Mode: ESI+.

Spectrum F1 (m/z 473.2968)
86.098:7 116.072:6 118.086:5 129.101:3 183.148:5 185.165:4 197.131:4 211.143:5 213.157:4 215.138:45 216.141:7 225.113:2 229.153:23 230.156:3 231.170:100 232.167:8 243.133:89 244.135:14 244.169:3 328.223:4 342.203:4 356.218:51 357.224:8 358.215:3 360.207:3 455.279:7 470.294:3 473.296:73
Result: Ion C22H41N4O7+, likely [M+H]+ of C22H40N4O7; structure open. Elutes at 2.9 min.
Fragment ions: 86.098: C5H12N+ | 116.072: C5H10NO2+ | 118.086: C5H12NO2+ | 183.148: C10H19N2O+ | 211.143: C11H19N2O2+ | 215.138: C10H19N2O3+ | 229.153: C11H21N2O3+ | 231.170: C11H23N2O3+ | 243.133: C11H19N2O4+ | 356.218: C17H30N3O5+ | 473.296: C22H41N4O7+ (precursor)

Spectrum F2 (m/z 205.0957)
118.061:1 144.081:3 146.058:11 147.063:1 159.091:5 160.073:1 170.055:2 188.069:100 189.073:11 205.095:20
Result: The ion is C11H13N2O2+. Elutes at 0.9 min.
Fragment ions: 146.058: C9H8NO+ | 159.091: C10H11N2+ | 188.069: C11H10NO2+ | 205.095: C11H13N2O2+ (precursor)

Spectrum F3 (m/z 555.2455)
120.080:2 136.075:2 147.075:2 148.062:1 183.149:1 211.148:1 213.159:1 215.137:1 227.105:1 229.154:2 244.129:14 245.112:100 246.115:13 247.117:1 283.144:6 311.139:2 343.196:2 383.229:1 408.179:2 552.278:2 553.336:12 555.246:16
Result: Ion C28H35N4O8+, likely [M+H]+ of C28H34N4O8; structure open. Elutes at 2.4 min.
Fragment ions: 244.129: C10H18N3O4+ | 245.112: C10H17N2O5+ | 555.246: C28H35N4O8+ (precursor)
Chance of each structure for C28H34N4O8 [M+H]+: NC(Cc1ccccc1)C(=O)NC(Cc1ccc(O)cc1)C(=O)N1CCCC1C(=O)NC(CCC(=O)O)C(=O)O (in silico) (0.20) | NC(Cc1ccc(O)cc1)C(=O)NC(Cc1ccccc1)C(=O)N1CCCC1C(=O)NC(CCC(=O)O)C(=O)O (in silico) (0.03) | not listed (0.77)

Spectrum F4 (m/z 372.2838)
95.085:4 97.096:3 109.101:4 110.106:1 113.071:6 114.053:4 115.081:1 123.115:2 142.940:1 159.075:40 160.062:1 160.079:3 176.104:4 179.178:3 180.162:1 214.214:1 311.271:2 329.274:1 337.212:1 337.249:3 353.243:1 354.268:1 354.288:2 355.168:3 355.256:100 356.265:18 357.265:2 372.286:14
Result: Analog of FA 14:1 amide of citrulline; mass difference -12.0000, -C. That gives C19H37N3O4 ([M+H]+). The link is tentative. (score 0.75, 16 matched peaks). Elutes at 5.1 min.
Fragment ions: 95.085: C7H11+ | 109.101: C8H13+ | 113.071: C5H9N2O+ | 114.053: C5H8NO2+ | 123.115: C9H15+ | 159.075: C6H11N2O3+ | 176.104: C6H14N3O3+ | 179.178: C13H23+ | 214.214: C13H28NO+ | 311.271: C18H35N2O2+ | 337.249: C19H33N2O3+ | 355.256: C19H35N2O4+ | 372.286: C19H38N3O4+ (precursor)

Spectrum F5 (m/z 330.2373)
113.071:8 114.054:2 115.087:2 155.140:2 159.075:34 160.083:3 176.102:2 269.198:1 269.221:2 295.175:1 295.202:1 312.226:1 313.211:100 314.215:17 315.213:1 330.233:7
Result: Level 3: C16H31N3O4 | [M+H]+ | CCCCCCCCCC(=O)NC(CCCNC(N)=O)C(=O)O or isomer. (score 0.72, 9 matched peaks). Elutes at 4.3 min.
Fragment ions: 113.071: C5H9N2O+ | 114.054: C5H8NO2+ | 115.087: C5H11N2O+ | 159.075: C6H11N2O3+ | 176.102: C6H14N3O3+ | 269.221: C15H29N2O2+ | 295.202: C16H27N2O3+ | 313.211: C16H29N2O4+

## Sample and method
Organism: Staphylococcus epidermidis
Mass spectrometer: maXis
Study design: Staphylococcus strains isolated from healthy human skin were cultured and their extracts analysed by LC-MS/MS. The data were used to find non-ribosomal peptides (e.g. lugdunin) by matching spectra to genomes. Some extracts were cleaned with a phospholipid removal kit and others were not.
Extract: methanol
Material: bacterial culture supernatant extract
Medium: Tryptic Soy Broth
Setting: healthy human skin isolate
Data set: Staphylococcus healthy skin isolates
